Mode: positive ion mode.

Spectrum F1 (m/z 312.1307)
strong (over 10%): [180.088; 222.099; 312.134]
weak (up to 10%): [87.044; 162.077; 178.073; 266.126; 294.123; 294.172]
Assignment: Ion C12H18N5O5+, likely [M+H]+ of C12H17N5O5; structure open. Class: Purine nucleosides. Retention time: 0.5 min.
Peak assignments: 312.134: C12H18N5O5+ precursor; 266.126: C11H16N5O3+; 222.099: C9H12N5O2+; 180.088: C7H10N5O+; 162.077: C7H8N5+; 87.044: C4H7O2+

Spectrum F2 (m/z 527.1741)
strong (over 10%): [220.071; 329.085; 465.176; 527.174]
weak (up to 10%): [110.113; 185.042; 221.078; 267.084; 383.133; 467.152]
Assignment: Ion C22H32NaO13+, likely [M+Na]+ of C22H32O13; structure open. Class: Saccharolipids. Retention time: 2.4 min.
Candidates for C22H32O13 [M+Na]+, with the chance of each: COc1cc(CCO)cc(OC)c1OC1OC(COC(=O)CC(C)(O)CC(=O)O)C(O)C(O)C1O (in silico) 0.10; COc1cc(CC(O)CO)ccc1OC1OC(COC(=O)CC(C)(O)CC(=O)O)C(O)C(O)C1O (in silico) 0.04; other 0.86
Peak assignments: 527.174: C22H32NaO13+ precursor; 467.152: C20H28NaO11+; 329.085: C12H18NaO9+; 267.084: C11H16NaO6+; 221.078: C10H14NaO4+; 220.071: C10H13NaO4+•; 185.042: C6H10NaO5+

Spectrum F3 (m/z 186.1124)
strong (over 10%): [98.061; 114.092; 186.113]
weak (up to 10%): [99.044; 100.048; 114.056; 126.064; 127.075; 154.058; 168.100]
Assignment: Ion C9H16NO3+, likely [M+H]+ of C9H15NO3; structure open. Retention time: 1.5 min.
Peak assignments: 186.113: C9H16NO3+ precursor; 127.075: C7H11O2+; 114.092: C6H12NO+; 114.056: C5H8NO2+; 99.044: C5H7O2+; 98.061: C5H8NO+

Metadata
Study organism: Homo sapiens
Acquired on: Q Exactive
Sample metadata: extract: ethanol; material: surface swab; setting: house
Study: Homechem LCMS data
MassIVE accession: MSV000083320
